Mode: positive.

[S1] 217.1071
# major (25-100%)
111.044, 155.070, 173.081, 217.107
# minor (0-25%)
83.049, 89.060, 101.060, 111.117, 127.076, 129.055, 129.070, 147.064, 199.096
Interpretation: The ion is C10H17O5+. Confidence 0.99. Retention time: 0.3 min.
Peak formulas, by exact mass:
- 217.107: C10H17O5+ precursor
- 199.096: C10H15O4+
- 173.081: C8H13O4+
- 155.070: C8H11O3+
- 129.055: C6H9O3+
- 127.076: C7H11O2+
- 111.117: C8H15+
- 111.044: C6H7O2+
- 101.060: C5H9O2+
- 89.060: C4H9O2+
- 83.049: C5H7O+

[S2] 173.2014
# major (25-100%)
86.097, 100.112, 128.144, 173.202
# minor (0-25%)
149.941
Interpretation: C10H25N2+; most likely C10H24N2 as [M+H]+. No structure assigned. Likely class: Organonitrogen compounds. Confidence 0.98. Retention time: 0.5 min.
Peak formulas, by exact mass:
- 173.202: C10H25N2+ precursor
- 128.144: C8H18N+
- 100.112: C6H14N+
- 86.097: C5H12N+

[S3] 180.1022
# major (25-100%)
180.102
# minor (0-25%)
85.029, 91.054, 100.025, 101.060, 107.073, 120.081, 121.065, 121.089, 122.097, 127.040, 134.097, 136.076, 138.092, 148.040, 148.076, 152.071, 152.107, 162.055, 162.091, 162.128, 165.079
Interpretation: C10H14NO2+; most likely C10H13NO2 as [M+H]+. No structure assigned. Confidence 0.89. Retention time: 0.7 min.
Candidates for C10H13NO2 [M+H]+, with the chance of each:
- fusaric acid, CCCCc1ccc(C(=O)O)nc1: 0.10
- 3-(5-ethyl-2-pyridinyl)propanoic acid, CCc1ccc(CCC(=O)O)nc1: 0.04
- other: 0.86
Peak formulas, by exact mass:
- 180.102: C10H14NO2+ precursor
- 162.091: C10H12NO+
- 152.107: C9H14NO+
- 152.071: C8H10NO2+
- 148.076: C9H10NO+
- 138.092: C8H12NO+
- 136.076: C8H10NO+
- 134.097: C9H12N+
- 122.097: C8H12N+
- 121.089: C8H11N+•
- 121.065: C8H9O+
- 120.081: C8H10N+
- 101.060: C5H9O2+
- 91.054: C7H7+
- 85.029: C4H5O2+

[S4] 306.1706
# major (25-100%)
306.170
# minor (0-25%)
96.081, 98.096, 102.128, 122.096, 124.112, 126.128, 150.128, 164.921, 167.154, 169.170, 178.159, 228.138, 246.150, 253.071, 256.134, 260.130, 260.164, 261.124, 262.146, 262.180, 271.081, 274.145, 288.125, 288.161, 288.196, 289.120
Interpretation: The ion is C17H24NO4+. Confidence 1.00. Retention time: 0.7 min.
Peak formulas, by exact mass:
- 306.170: C17H24NO4+ precursor
- 288.161: C17H22NO3+
- 262.180: C16H24NO2+
- 256.134: C16H18NO2+
- 246.150: C15H20NO2+
- 228.138: C15H18NO+
- 178.159: C12H20N+
- 150.128: C10H16N+
- 126.128: C8H16N+
- 124.112: C8H14N+
- 122.096: C8H12N+
- 102.128: C6H16N+
- 98.096: C6H12N+
- 96.081: C6H10N+

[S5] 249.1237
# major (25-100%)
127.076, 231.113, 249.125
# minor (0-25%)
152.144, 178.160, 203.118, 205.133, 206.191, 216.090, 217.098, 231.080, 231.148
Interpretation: C13H17N2O3+; most likely C13H16N2O3 as [M+H]+. No structure assigned. Confidence 0.90. Retention time: 0.7 min.
Candidates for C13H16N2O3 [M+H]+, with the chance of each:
- Cc1c(N)c(O)c2c(C)c3n(c2c1O)CCC3O: 0.05
- Cc1c(CO)c2c(n1C)C(=O)C=C(N(C)C)C2=O: 0.05
- CC1=C(N2CC2)C(=O)C(CCO)=C(N2CC2)C1=O: 0.03
- other: 0.87
Peak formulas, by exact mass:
- 249.125: C13H17N2O3+ precursor
- 231.113: C13H15N2O2+
- 217.098: C12H13N2O2+
- 205.133: C12H17N2O+
- 203.118: C12H15N2O+
- 127.076: C7H11O2+

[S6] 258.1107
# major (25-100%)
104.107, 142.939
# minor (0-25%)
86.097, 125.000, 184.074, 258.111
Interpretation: The ion is C8H21NO6P+. Confidence 0.98. Retention time: 0.7 min.
Peak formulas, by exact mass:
- 258.111: C8H21NO6P+ precursor
- 184.074: C5H15NO4P+
- 125.000: C2H6O4P+
- 104.107: C5H14NO+
- 86.097: C5H12N+

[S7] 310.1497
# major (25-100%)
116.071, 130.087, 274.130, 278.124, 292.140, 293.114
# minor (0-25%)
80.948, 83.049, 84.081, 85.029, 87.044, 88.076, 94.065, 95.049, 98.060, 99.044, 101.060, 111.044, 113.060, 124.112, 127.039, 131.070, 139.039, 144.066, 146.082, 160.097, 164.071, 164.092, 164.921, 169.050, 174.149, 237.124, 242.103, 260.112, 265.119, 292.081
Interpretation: C12H24NO8+; most likely C12H23NO8 as [M+H]+. No structure assigned. Confidence 0.94. Retention time: 0.8 min.
Peak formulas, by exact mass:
- 292.140: C12H22NO7+
- 278.124: C11H20NO7+
- 260.112: C11H18NO6+
- 242.103: C11H16NO5+
- 174.149: C9H20NO2+
- 169.050: C8H9O4+
- 164.092: C6H14NO4+
- 164.071: C9H10NO2+
- 160.097: C7H14NO3+
- 146.082: C6H12NO3+
- 144.066: C6H10NO3+
- 139.039: C7H7O3+
- 131.070: C6H11O3+
- 130.087: C6H12NO2+
- 127.039: C6H7O3+
- 124.112: C8H14N+
- 116.071: C5H10NO2+
- 113.060: C6H9O2+
- 111.044: C6H7O2+
- 101.060: C5H9O2+
- 99.044: C5H7O2+
- 98.060: C5H8NO+
- 95.049: C6H7O+
- 94.065: C6H8N+
- 88.076: C4H10NO+
- 87.044: C4H7O2+
- 85.029: C4H5O2+
- 84.081: C5H10N+
- 83.049: C5H7O+

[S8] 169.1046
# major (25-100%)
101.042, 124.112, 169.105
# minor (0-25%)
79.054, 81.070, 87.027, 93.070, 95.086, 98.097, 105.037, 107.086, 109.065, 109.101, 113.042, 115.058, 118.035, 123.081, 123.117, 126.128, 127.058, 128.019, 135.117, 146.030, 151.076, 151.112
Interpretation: The ion is C10H17S+. Confidence 0.99. Retention time: 0.8 min.
Peak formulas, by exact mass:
- 169.105: C10H17S+ precursor
- 135.117: C10H15+
- 127.058: C7H11S+
- 123.117: C9H15+
- 115.058: C6H11S+
- 113.042: C6H9S+
- 109.101: C8H13+
- 107.086: C8H11+
- 101.042: C5H9S+
- 95.086: C7H11+
- 93.070: C7H9+
- 87.027: C4H7S+
- 81.070: C6H9+
- 79.054: C6H7+

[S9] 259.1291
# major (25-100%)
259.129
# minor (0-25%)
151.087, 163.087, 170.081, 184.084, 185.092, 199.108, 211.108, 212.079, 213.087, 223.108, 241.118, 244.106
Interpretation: C11H19N2O5+; most likely C11H18N2O5 as [M+H]+. No structure assigned. Confidence 1.00. Retention time: 0.9 min.
Candidates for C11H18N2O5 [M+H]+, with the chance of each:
- aplysiapalythine C, CN=C1CC(O)(CO)CC(NCC(=O)O)=C1OC: 0.29
- COC1=C(NC=C(O)CO)CC(O)(CO)CC1=N (in silico): 0.06
- other: 0.65
Peak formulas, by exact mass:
- 259.129: C11H19N2O5+ precursor
- 244.106: C10H16N2O5+•
- 241.118: C11H17N2O4+
- 223.108: C11H15N2O3+
- 213.087: C9H13N2O4+
- 212.079: C9H12N2O4+•
- 211.108: C10H15N2O3+
- 199.108: C9H15N2O3+
- 185.092: C8H13N2O3+
- 184.084: C8H12N2O3+•
- 170.081: C8H12NO3+
- 163.087: C9H11N2O+
- 151.087: C8H11N2O+

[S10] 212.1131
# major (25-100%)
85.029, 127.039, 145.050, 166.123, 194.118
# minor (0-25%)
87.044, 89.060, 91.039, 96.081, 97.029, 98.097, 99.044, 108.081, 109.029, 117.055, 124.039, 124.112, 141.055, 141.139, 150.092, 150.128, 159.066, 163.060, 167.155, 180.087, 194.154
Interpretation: The ion is C7H18NO6+. Confidence 1.00. Retention time: 0.9 min.
Peak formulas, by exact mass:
- 180.087: C6H14NO5+
- 163.060: C6H11O5+
- 159.066: C7H11O4+
- 145.050: C6H9O4+
- 141.055: C7H9O3+
- 127.039: C6H7O3+
- 117.055: C5H9O3+
- 109.029: C6H5O2+
- 99.044: C5H7O2+
- 97.029: C5H5O2+
- 91.039: C3H7O3+
- 89.060: C4H9O2+
- 87.044: C4H7O2+
- 85.029: C4H5O2+

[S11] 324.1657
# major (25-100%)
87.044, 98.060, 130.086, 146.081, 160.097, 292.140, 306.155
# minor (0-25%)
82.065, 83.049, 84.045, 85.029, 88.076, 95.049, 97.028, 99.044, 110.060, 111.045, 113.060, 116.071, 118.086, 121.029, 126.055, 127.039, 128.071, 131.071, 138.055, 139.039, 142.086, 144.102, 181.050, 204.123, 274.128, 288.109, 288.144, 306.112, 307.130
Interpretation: The ion is C13H26NO8+. Confidence 1.00. Retention time: 0.9 min.
Peak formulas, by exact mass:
- 306.155: C13H24NO7+
- 292.140: C12H22NO7+
- 288.144: C13H22NO6+
- 274.128: C12H20NO6+
- 204.123: C9H18NO4+
- 160.097: C7H14NO3+
- 146.081: C6H12NO3+
- 144.102: C7H14NO2+
- 142.086: C7H12NO2+
- 139.039: C7H7O3+
- 138.055: C7H8NO2+
- 131.071: C6H11O3+
- 130.086: C6H12NO2+
- 128.071: C6H10NO2+
- 127.039: C6H7O3+
- 126.055: C6H8NO2+
- 121.029: C7H5O2+
- 118.086: C5H12NO2+
- 116.071: C5H10NO2+
- 113.060: C6H9O2+
- 111.045: C6H7O2+
- 110.060: C6H8NO+
- 99.044: C5H7O2+
- 98.060: C5H8NO+
- 97.028: C5H5O2+
- 95.049: C6H7O+
- 88.076: C4H10NO+
- 87.044: C4H7O2+
- 85.029: C4H5O2+
- 84.045: C4H6NO+
- 83.049: C5H7O+
- 82.065: C5H8N+

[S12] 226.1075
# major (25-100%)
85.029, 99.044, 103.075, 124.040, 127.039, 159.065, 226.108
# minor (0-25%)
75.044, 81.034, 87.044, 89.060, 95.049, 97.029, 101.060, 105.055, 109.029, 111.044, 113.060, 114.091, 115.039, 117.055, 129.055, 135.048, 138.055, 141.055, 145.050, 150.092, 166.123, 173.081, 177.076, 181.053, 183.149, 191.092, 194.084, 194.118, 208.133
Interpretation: Best formula C11H15NO4 as [M+H]+; not identified further. Retention time: 1.0 min.
Peak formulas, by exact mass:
- 226.108: C11H16NO4+ precursor
- 173.081: C8H13O4+
- 159.065: C7H11O4+
- 150.092: C9H12NO+
- 145.050: C6H9O4+
- 141.055: C7H9O3+
- 138.055: C7H8NO2+
- 129.055: C6H9O3+
- 127.039: C6H7O3+
- 124.040: C6H6NO2+
- 117.055: C5H9O3+
- 115.039: C5H7O3+
- 114.091: C6H12NO+
- 113.060: C6H9O2+
- 111.044: C6H7O2+
- 109.029: C6H5O2+
- 105.055: C4H9O3+
- 103.075: C5H11O2+
- 101.060: C5H9O2+
- 99.044: C5H7O2+
- 97.029: C5H5O2+
- 95.049: C6H7O+
- 89.060: C4H9O2+
- 87.044: C4H7O2+
- 85.029: C4H5O2+
- 81.034: C5H5O+
- 75.044: C3H7O2+

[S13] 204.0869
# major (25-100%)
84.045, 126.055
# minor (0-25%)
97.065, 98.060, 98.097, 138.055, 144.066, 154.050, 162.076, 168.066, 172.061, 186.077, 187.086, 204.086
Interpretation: The ion is C8H14NO5+. Confidence 1.00. Retention time: 1.0 min.
Peak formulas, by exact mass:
- 204.086: C8H14NO5+ precursor
- 186.077: C8H12NO4+
- 172.061: C7H10NO4+
- 168.066: C8H10NO3+
- 162.076: C6H12NO4+
- 154.050: C7H8NO3+
- 144.066: C6H10NO3+
- 138.055: C7H8NO2+
- 126.055: C6H8NO2+
- 98.097: C6H12N+
- 98.060: C5H8NO+
- 97.065: C6H9O+
- 84.045: C4H6NO+

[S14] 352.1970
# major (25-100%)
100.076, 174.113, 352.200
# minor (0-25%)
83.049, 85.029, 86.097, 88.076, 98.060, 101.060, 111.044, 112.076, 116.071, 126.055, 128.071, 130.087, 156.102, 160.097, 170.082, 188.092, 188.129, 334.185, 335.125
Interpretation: The ion is C15H30NO8+. Likely class: Organooxygen compounds. Confidence 1.00. Retention time: 1.0 min.
Peak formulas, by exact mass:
- 352.200: C15H30NO8+ precursor
- 188.129: C9H18NO3+
- 188.092: C8H14NO4+
- 174.113: C8H16NO3+
- 170.082: C8H12NO3+
- 160.097: C7H14NO3+
- 156.102: C8H14NO2+
- 130.087: C6H12NO2+
- 128.071: C6H10NO2+
- 126.055: C6H8NO2+
- 116.071: C5H10NO2+
- 112.076: C6H10NO+
- 111.044: C6H7O2+
- 101.060: C5H9O2+
- 100.076: C5H10NO+
- 98.060: C5H8NO+
- 88.076: C4H10NO+
- 86.097: C5H12N+
- 85.029: C4H5O2+
- 83.049: C5H7O+

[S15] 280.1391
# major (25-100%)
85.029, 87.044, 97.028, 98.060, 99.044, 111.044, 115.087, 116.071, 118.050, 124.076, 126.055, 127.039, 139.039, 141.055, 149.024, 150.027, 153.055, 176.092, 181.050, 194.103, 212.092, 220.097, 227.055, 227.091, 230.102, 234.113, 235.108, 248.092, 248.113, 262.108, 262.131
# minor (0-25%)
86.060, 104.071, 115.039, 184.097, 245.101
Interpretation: C11H22NO7+; most likely C11H21NO7 as [M+H]+. No structure assigned. Confidence 0.84. Retention time: 1.0 min.
Peak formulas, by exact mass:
- 248.113: C10H18NO6+
- 245.101: C11H17O6+
- 230.102: C10H16NO5+
- 227.091: C11H15O5+
- 212.092: C10H14NO4+
- 194.103: C7H16NO5+
- 184.097: C9H14NO3+
- 181.050: C9H9O4+
- 176.092: C7H14NO4+
- 153.055: C8H9O3+
- 149.024: C8H5O3+
- 141.055: C7H9O3+
- 139.039: C7H7O3+
- 127.039: C6H7O3+
- 126.055: C6H8NO2+
- 124.076: C7H10NO+
- 118.050: C4H8NO3+
- 116.071: C5H10NO2+
- 115.039: C5H7O3+
- 111.044: C6H7O2+
- 104.071: C4H10NO2+
- 99.044: C5H7O2+
- 98.060: C5H8NO+
- 97.028: C5H5O2+
- 87.044: C4H7O2+
- 86.060: C4H8NO+
- 85.029: C4H5O2+

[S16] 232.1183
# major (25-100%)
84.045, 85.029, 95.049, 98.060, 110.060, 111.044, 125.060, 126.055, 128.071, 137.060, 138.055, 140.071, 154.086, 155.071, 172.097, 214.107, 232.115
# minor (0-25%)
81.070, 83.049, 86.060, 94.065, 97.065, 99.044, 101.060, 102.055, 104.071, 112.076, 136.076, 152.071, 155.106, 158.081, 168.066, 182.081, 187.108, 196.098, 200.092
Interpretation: The ion is C10H18NO5+. Confidence 1.00. Retention time: 1.0 min.
Peak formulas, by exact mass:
- 214.107: C10H16NO4+
- 200.092: C9H14NO4+
- 196.098: C10H14NO3+
- 182.081: C9H12NO3+
- 172.097: C8H14NO3+
- 168.066: C8H10NO3+
- 158.081: C7H12NO3+
- 155.106: C9H15O2+
- 155.071: C8H11O3+
- 154.086: C8H12NO2+
- 152.071: C8H10NO2+
- 140.071: C7H10NO2+
- 138.055: C7H8NO2+
- 137.060: C8H9O2+
- 136.076: C8H10NO+
- 128.071: C6H10NO2+
- 126.055: C6H8NO2+
- 125.060: C7H9O2+
- 112.076: C6H10NO+
- 111.044: C6H7O2+
- 110.060: C6H8NO+
- 104.071: C4H10NO2+
- 102.055: C4H8NO2+
- 101.060: C5H9O2+
- 99.044: C5H7O2+
- 98.060: C5H8NO+
- 97.065: C6H9O+
- 95.049: C6H7O+
- 94.065: C6H8N+
- 86.060: C4H8NO+
- 85.029: C4H5O2+
- 84.045: C4H6NO+
- 83.049: C5H7O+
- 81.070: C6H9+

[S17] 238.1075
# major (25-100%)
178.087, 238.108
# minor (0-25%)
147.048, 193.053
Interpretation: C12H16NO4+; most likely C12H15NO4 as [M+H]+. No structure assigned. Confidence 0.90. Retention time: 1.0 min.
Peak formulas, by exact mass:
- 238.108: C12H16NO4+ precursor
- 178.087: C10H12NO2+

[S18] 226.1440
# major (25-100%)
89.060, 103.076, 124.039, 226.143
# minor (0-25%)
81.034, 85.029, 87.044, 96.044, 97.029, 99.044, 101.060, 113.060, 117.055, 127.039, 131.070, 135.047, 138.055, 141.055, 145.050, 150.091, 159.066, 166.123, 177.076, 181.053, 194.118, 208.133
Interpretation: Ion C12H20NO3+; neutral C12H19NO3, RDBE 4; structure open. Retention time: 1.1 min.
Peak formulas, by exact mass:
- 226.143: C12H20NO3+ precursor
- 208.133: C12H18NO2+
- 194.118: C11H16NO2+
- 166.123: C10H16NO+
- 150.091: C9H12NO+
- 141.055: C7H9O3+
- 138.055: C7H8NO2+
- 131.070: C6H11O3+
- 127.039: C6H7O3+
- 124.039: C6H6NO2+
- 117.055: C5H9O3+
- 113.060: C6H9O2+
- 103.076: C5H11O2+
- 101.060: C5H9O2+
- 99.044: C5H7O2+
- 97.029: C5H5O2+
- 96.044: C5H6NO+
- 87.044: C4H7O2+
- 85.029: C4H5O2+
- 81.034: C5H5O+

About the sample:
Source given for the study: Ocean Environmental Samples
Instrument: Q Exactive
Study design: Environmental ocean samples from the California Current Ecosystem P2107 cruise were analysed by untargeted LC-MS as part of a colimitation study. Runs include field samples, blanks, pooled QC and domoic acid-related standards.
Method: Q Exactive
Title: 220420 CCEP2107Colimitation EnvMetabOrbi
